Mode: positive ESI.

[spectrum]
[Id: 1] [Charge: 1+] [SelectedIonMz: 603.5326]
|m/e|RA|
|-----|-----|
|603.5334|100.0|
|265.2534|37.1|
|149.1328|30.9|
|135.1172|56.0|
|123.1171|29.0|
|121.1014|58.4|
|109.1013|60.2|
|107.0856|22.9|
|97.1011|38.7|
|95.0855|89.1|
Composition C39H71O4+; not identified further. RT = 27.7 min.
Peak formulas, by exact mass: 603.5334 C39H71O4+ precursor; 265.2534 C18H33O+; 149.1328 C11H17+; 135.1172 C10H15+; 123.1171 C9H15+; 121.1014 C9H13+; 109.1013 C8H13+; 107.0856 C8H11+; 97.1011 C7H13+; 95.0855 C7H11+

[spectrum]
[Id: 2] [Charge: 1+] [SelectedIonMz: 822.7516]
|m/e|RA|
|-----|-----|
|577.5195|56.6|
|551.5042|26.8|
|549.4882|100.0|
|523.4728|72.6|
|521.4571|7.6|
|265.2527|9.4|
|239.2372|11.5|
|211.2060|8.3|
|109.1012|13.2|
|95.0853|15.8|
[M+NH4]+ of TG 48:1, C51H96O6 (rule-based lipid annotation). Sum composition; the individual chains are not resolved. RT = 27.8 min.
Peak formulas, by exact mass: 577.5195 C37H69O4+; 551.5042 C35H67O4+; 549.4882 C35H65O4+; 523.4728 C33H63O4+; 521.4571 C33H61O4+; 265.2527 C18H33O+; 239.2372 C16H31O+; 211.2060 C14H27O+; 109.1012 C8H13+; 95.0853 C7H11+

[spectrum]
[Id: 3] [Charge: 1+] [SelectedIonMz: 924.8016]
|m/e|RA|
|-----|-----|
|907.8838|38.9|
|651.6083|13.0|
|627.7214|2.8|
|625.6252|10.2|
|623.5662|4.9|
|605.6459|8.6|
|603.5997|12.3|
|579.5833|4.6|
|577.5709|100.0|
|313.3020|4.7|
Ion C59H106NO6+, likely [M+NH4]+ of C59H102O6; structure open. RT = 27.8 min.
Peak formulas, by exact mass: 651.6083 C45H79O2+; 577.5709 C42H73+

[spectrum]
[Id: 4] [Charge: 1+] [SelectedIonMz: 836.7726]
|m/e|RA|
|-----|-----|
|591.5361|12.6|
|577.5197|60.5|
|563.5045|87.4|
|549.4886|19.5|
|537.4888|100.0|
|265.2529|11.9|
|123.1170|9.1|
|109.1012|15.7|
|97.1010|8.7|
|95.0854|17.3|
Level 3: TG 49:1 | C52H98O6 | [M+NH4]+. RT = 27.9 min.
Peak formulas, by exact mass: 591.5361 C38H71O4+; 577.5197 C37H69O4+; 563.5045 C36H67O4+; 549.4886 C35H65O4+; 537.4888 C34H65O4+; 265.2529 C18H33O+; 123.1170 C9H15+; 109.1012 C8H13+; 97.1010 C7H13+; 95.0854 C7H11+

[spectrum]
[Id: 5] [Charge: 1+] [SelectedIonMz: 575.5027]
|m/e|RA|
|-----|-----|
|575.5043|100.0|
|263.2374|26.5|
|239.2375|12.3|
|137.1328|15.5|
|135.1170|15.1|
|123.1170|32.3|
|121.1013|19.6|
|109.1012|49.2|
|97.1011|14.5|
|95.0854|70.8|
Composition C37H67O4+; not identified further. RT = 27.9 min.
Peak formulas, by exact mass: 575.5043 C37H67O4+ precursor; 263.2374 C18H31O+; 239.2375 C16H31O+; 137.1328 C10H17+; 135.1170 C10H15+; 123.1170 C9H15+; 121.1013 C9H13+; 109.1012 C8H13+; 97.1011 C7H13+; 95.0854 C7H11+

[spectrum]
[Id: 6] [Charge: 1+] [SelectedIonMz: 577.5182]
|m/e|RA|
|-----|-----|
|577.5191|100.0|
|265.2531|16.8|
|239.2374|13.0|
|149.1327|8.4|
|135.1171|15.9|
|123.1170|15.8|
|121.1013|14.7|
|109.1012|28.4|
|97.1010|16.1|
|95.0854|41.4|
Composition C37H69O4+; not identified further. RT = 27.9 min.
Peak formulas, by exact mass: 577.5191 C37H69O4+ precursor; 265.2531 C18H33O+; 239.2374 C16H31O+; 149.1327 C11H17+; 135.1171 C10H15+; 123.1170 C9H15+; 121.1013 C9H13+; 109.1012 C8H13+; 97.1010 C7H13+; 95.0854 C7H11+

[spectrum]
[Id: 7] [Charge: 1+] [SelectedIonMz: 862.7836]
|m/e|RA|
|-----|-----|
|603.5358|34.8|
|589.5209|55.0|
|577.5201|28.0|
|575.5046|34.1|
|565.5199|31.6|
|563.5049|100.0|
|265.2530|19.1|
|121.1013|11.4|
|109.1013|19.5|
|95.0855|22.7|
triacylglycerol; TG 51:2; C54H100O6; [M+NH4]+. Only the total of carbons and double bonds is known. RT = 27.9 min.
Peak formulas, by exact mass: 603.5358 C39H71O4+; 589.5209 C38H69O4+; 577.5201 C37H69O4+; 575.5046 C37H67O4+; 565.5199 C36H69O4+; 563.5049 C36H67O4+; 265.2530 C18H33O+; 121.1013 C9H13+; 109.1013 C8H13+; 95.0855 C7H11+

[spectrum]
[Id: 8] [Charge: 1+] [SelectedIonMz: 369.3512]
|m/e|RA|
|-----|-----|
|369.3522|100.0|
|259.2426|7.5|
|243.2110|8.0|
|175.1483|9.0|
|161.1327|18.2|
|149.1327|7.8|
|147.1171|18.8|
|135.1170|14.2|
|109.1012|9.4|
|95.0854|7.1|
Composition C27H45+; not identified further. RT = 27.9 min.
Peak formulas, by exact mass: 369.3522 C27H45+ precursor; 259.2426 C19H31+; 243.2110 C18H27+; 175.1483 C13H19+; 161.1327 C12H17+; 149.1327 C11H17+; 147.1171 C11H15+; 135.1170 C10H15+; 109.1012 C8H13+; 95.0854 C7H11+

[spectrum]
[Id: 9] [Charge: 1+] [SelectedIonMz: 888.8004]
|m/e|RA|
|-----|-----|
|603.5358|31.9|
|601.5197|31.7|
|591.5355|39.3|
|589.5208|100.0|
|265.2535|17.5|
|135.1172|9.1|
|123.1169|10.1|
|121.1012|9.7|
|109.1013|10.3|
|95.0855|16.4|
Level 3: TG 53:3 | C56H102O6 | [M+NH4]+. RT = 27.9 min.
Peak formulas, by exact mass: 603.5358 C39H71O4+; 601.5197 C39H69O4+; 591.5355 C38H71O4+; 589.5208 C38H69O4+; 265.2535 C18H33O+; 135.1172 C10H15+; 123.1169 C9H15+; 121.1012 C9H13+; 109.1013 C8H13+; 95.0855 C7H11+

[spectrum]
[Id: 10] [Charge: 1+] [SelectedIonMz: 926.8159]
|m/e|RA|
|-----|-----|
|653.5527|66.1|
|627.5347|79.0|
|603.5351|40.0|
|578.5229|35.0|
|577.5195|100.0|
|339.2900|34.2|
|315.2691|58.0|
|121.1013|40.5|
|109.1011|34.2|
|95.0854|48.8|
Lipid: TG 56:5 (C59H104O6, [M+NH4]+). Only the total of carbons and double bonds is known. RT = 28.0 min.
Peak formulas, by exact mass: 653.5527 C43H73O4+; 627.5347 C41H71O4+; 603.5351 C39H71O4+; 577.5195 C37H69O4+; 339.2900 C21H39O3+; 315.2691 C22H35O+; 121.1013 C9H13+; 109.1011 C8H13+; 95.0854 C7H11+

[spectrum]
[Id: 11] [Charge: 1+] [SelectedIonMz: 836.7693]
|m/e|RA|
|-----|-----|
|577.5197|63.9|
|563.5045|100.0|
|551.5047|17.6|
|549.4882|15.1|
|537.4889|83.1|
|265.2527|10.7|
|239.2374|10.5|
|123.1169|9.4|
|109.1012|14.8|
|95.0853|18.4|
Level 3: TG 49:1 | C52H98O6 | [M+NH4]+. RT = 28.0 min.
Peak formulas, by exact mass: 577.5197 C37H69O4+; 563.5045 C36H67O4+; 551.5047 C35H67O4+; 549.4882 C35H65O4+; 537.4889 C34H65O4+; 265.2527 C18H33O+; 239.2374 C16H31O+; 123.1169 C9H15+; 109.1012 C8H13+; 95.0853 C7H11+

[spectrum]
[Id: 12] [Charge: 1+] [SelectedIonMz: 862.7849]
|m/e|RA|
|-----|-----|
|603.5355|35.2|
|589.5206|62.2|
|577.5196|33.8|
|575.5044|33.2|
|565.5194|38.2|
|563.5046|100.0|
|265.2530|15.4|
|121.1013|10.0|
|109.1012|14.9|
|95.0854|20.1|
[M+NH4]+ of TG 51:2, C54H100O6 (rule-based lipid annotation). RT = 28.0 min.
Peak formulas, by exact mass: 603.5355 C39H71O4+; 589.5206 C38H69O4+; 577.5196 C37H69O4+; 575.5044 C37H67O4+; 565.5194 C36H69O4+; 563.5046 C36H67O4+; 265.2530 C18H33O+; 121.1013 C9H13+; 109.1012 C8H13+; 95.0854 C7H11+

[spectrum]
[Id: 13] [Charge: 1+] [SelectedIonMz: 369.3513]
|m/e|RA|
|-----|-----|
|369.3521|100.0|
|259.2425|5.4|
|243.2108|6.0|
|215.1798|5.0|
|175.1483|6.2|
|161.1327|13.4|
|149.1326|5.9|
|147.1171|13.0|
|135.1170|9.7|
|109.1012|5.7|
Composition C27H45+; not identified further. RT = 28.0 min.
Peak formulas, by exact mass: 369.3521 C27H45+ precursor; 259.2425 C19H31+; 243.2108 C18H27+; 215.1798 C16H23+; 175.1483 C13H19+; 161.1327 C12H17+; 149.1326 C11H17+; 147.1171 C11H15+; 135.1170 C10H15+; 109.1012 C8H13+

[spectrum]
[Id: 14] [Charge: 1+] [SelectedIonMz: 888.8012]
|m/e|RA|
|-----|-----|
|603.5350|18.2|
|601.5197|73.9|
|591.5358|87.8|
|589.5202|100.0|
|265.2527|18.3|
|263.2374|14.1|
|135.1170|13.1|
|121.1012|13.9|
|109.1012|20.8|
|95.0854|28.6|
Level 3: TG 53:3 | C56H102O6 | [M+NH4]+. RT = 28.0 min.
Peak formulas, by exact mass: 603.5350 C39H71O4+; 601.5197 C39H69O4+; 591.5358 C38H71O4+; 589.5202 C38H69O4+; 265.2527 C18H33O+; 263.2374 C18H31O+; 135.1170 C10H15+; 121.1012 C9H13+; 109.1012 C8H13+; 95.0854 C7H11+

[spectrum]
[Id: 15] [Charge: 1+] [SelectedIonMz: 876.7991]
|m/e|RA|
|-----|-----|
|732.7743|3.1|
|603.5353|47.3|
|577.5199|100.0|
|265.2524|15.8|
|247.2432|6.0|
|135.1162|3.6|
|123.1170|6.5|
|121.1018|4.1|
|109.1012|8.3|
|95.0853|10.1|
[M+NH4]+ of TG 52:2, C55H102O6 (rule-based lipid annotation). Sum composition; the individual chains are not resolved. RT = 28.1 min.
Peak formulas, by exact mass: 603.5353 C39H71O4+; 577.5199 C37H69O4+; 265.2524 C18H33O+; 247.2432 C18H31+; 123.1170 C9H15+; 121.1018 C9H13+; 109.1012 C8H13+; 95.0853 C7H11+

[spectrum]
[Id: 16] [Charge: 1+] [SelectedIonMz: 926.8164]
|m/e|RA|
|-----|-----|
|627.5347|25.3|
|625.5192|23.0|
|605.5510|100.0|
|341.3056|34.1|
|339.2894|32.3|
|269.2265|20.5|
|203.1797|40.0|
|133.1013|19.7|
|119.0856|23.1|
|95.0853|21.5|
triacylglycerol; TG 56:5; C59H104O6; [M+NH4]+. RT = 28.1 min.
Peak formulas, by exact mass: 627.5347 C41H71O4+; 625.5192 C41H69O4+; 605.5510 C39H73O4+; 341.3056 C21H41O3+; 339.2894 C21H39O3+; 269.2265 C20H29+; 203.1797 C15H23+; 133.1013 C10H13+; 119.0856 C9H11+; 95.0853 C7H11+

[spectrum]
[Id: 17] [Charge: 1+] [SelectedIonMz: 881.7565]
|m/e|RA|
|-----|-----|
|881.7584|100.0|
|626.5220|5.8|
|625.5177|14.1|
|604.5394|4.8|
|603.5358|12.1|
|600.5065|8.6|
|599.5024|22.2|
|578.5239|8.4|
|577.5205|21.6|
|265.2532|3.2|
Ion C55H102NaO6+, likely [M+Na]+ of C55H102O6; structure open. Likely class: Glycerolipids. RT = 28.1 min.
Peak formulas, by exact mass: 881.7584 C55H102NaO6+ precursor; 625.5177 C39H70NaO4+; 603.5358 C39H71O4+; 577.5205 C37H69O4+; 265.2532 C18H33O+

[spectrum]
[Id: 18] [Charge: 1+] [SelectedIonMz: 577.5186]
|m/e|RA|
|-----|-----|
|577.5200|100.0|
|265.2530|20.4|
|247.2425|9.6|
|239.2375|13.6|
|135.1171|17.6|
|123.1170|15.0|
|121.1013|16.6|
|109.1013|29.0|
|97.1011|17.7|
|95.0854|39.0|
Composition C37H69O4+; not identified further. Likely class: Glycerolipids. RT = 28.1 min.
Peak formulas, by exact mass: 577.5200 C37H69O4+ precursor; 265.2530 C18H33O+; 247.2425 C18H31+; 239.2375 C16H31O+; 135.1171 C10H15+; 123.1170 C9H15+; 121.1013 C9H13+; 109.1013 C8H13+; 97.1011 C7H13+; 95.0854 C7H11+

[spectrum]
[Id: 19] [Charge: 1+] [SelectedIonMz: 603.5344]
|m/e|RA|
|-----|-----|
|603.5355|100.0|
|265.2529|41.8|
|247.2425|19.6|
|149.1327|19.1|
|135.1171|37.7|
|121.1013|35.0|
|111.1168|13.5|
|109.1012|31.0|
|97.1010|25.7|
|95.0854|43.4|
Composition C39H71O4+; not identified further. RT = 28.2 min.
Peak formulas, by exact mass: 603.5355 C39H71O4+ precursor; 265.2529 C18H33O+; 247.2425 C18H31+; 149.1327 C11H17+; 135.1171 C10H15+; 121.1013 C9H13+; 111.1168 C8H15+; 109.1012 C8H13+; 97.1010 C7H13+; 95.0854 C7H11+

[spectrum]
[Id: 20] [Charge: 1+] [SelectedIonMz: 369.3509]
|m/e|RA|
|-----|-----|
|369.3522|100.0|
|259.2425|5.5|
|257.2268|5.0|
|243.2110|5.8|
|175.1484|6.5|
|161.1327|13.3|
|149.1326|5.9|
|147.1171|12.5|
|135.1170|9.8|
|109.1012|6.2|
Composition C27H45+; not identified further. Likely class: Steroids and steroid derivatives. RT = 28.2 min.
Peak formulas, by exact mass: 369.3522 C27H45+ precursor; 259.2425 C19H31+; 257.2268 C19H29+; 243.2110 C18H27+; 175.1484 C13H19+; 161.1327 C12H17+; 149.1326 C11H17+; 147.1171 C11H15+; 135.1170 C10H15+; 109.1012 C8H13+

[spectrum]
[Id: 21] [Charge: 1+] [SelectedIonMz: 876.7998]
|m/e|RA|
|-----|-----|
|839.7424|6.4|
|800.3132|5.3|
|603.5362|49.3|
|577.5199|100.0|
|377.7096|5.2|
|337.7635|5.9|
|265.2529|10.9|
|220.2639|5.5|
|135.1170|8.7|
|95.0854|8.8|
triacylglycerol; TG 52:2; C55H102O6; [M+NH4]+. Sum composition; the individual chains are not resolved. RT = 28.2 min.
Peak formulas, by exact mass: 603.5362 C39H71O4+; 577.5199 C37H69O4+; 265.2529 C18H33O+; 135.1170 C10H15+; 95.0854 C7H11+

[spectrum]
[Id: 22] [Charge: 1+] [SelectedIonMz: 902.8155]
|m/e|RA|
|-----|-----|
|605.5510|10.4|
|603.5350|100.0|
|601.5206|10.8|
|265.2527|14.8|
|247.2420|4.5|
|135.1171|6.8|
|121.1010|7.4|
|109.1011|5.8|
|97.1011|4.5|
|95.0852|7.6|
[M+NH4]+ of TG 54:3, C57H104O6 (rule-based lipid annotation). Sum composition; the individual chains are not resolved. RT = 28.2 min.
Peak formulas, by exact mass: 605.5510 C39H73O4+; 603.5350 C39H71O4+; 601.5206 C39H69O4+; 265.2527 C18H33O+; 247.2420 C18H31+; 135.1171 C10H15+; 121.1010 C9H13+; 109.1011 C8H13+; 97.1011 C7H13+; 95.0852 C7H11+

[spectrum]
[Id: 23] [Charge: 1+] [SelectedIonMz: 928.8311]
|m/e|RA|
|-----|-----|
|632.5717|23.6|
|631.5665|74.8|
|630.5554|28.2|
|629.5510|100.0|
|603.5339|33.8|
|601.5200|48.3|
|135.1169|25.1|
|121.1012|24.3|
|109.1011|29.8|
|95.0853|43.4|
Lipid: TG 56:4 (C59H106O6, [M+NH4]+). RT = 28.3 min.
Peak formulas, by exact mass: 631.5665 C41H75O4+; 629.5510 C41H73O4+; 603.5339 C39H71O4+; 601.5200 C39H69O4+; 135.1169 C10H15+; 121.1012 C9H13+; 109.1011 C8H13+; 95.0853 C7H11+

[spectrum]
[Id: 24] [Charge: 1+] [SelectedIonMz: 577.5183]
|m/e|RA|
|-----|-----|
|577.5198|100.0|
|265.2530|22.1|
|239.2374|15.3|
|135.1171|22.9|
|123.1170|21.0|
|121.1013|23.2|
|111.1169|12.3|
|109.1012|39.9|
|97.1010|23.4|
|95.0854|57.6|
Composition C37H69O4+; not identified further. Likely class: Glycerolipids. RT = 28.3 min.
Peak formulas, by exact mass: 577.5198 C37H69O4+ precursor; 265.2530 C18H33O+; 239.2374 C16H31O+; 135.1171 C10H15+; 123.1170 C9H15+; 121.1013 C9H13+; 111.1169 C8H15+; 109.1012 C8H13+; 97.1010 C7H13+; 95.0854 C7H11+

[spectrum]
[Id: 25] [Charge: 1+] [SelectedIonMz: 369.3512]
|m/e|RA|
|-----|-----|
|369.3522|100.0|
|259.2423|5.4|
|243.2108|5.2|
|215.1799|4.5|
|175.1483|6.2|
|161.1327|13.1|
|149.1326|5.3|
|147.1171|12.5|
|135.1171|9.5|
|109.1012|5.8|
Composition C27H45+; not identified further. RT = 28.3 min.
Peak formulas, by exact mass: 369.3522 C27H45+ precursor; 259.2423 C19H31+; 243.2108 C18H27+; 215.1799 C16H23+; 175.1483 C13H19+; 161.1327 C12H17+; 149.1326 C11H17+; 147.1171 C11H15+; 135.1171 C10H15+; 109.1012 C8H13+

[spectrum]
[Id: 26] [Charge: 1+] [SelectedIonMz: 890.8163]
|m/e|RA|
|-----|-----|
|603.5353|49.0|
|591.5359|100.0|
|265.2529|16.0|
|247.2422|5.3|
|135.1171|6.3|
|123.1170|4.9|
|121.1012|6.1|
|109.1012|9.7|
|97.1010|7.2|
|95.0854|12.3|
Level 3: TG 53:2 | C56H104O6 | [M+NH4]+. RT = 28.4 min.
Peak formulas, by exact mass: 603.5353 C39H71O4+; 591.5359 C38H71O4+; 265.2529 C18H33O+; 247.2422 C18H31+; 135.1171 C10H15+; 123.1170 C9H15+; 121.1012 C9H13+; 109.1012 C8H13+; 97.1010 C7H13+; 95.0854 C7H11+

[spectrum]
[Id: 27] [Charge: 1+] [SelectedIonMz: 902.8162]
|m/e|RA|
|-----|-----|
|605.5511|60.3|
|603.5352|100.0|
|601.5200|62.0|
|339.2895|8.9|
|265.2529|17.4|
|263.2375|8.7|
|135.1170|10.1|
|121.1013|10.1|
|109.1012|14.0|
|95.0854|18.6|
triacylglycerol; TG 54:3; C57H104O6; [M+NH4]+. Only the total of carbons and double bonds is known. RT = 28.4 min.
Peak formulas, by exact mass: 605.5511 C39H73O4+; 603.5352 C39H71O4+; 601.5200 C39H69O4+; 339.2895 C21H39O3+; 265.2529 C18H33O+; 263.2375 C18H31O+; 135.1170 C10H15+; 121.1013 C9H13+; 109.1012 C8H13+; 95.0854 C7H11+

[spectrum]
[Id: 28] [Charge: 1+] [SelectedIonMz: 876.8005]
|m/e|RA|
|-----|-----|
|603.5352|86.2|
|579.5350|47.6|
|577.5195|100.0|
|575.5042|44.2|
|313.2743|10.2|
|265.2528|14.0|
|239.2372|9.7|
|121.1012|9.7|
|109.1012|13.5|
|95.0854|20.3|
Lipid: TG 52:2 (C55H102O6, [M+NH4]+). Sum composition; the individual chains are not resolved. RT = 28.4 min.
Peak formulas, by exact mass: 603.5352 C39H71O4+; 579.5350 C37H71O4+; 577.5195 C37H69O4+; 575.5042 C37H67O4+; 313.2743 C19H37O3+; 265.2528 C18H33O+; 239.2372 C16H31O+; 121.1012 C9H13+; 109.1012 C8H13+; 95.0854 C7H11+

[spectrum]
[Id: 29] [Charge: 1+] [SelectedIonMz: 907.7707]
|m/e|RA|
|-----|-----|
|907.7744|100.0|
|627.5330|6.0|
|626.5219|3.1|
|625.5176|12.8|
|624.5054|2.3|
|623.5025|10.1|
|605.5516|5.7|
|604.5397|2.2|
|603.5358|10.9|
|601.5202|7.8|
Ion C57H104NaO6+, likely [M+Na]+ of C57H104O6; structure open. Likely class: Glycerolipids. RT = 28.4 min.
Peak formulas, by exact mass: 907.7744 C57H104NaO6+ precursor; 623.5025 C39H68NaO4+; 605.5516 C39H73O4+; 603.5358 C39H71O4+; 601.5202 C39H69O4+

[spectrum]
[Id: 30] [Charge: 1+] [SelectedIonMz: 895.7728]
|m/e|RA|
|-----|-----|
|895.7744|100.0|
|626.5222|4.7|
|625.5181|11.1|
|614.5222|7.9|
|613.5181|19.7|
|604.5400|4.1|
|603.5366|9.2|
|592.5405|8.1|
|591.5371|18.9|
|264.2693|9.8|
Ion C56H104NaO6+, likely [M+Na]+ of C56H104O6; structure open. Likely class: Glycerolipids. RT = 28.4 min.
Peak formulas, by exact mass: 895.7744 C56H104NaO6+ precursor; 625.5181 C39H70NaO4+; 603.5366 C39H71O4+; 591.5371 C38H71O4+

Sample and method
Mass spectrometer: LTQ Velos ETD
Study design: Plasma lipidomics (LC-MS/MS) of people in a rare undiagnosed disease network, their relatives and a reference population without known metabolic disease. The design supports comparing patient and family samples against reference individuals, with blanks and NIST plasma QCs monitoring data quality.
Run type: pooled QC
Method: LC-MS/MS lipidomics positive mode
Title: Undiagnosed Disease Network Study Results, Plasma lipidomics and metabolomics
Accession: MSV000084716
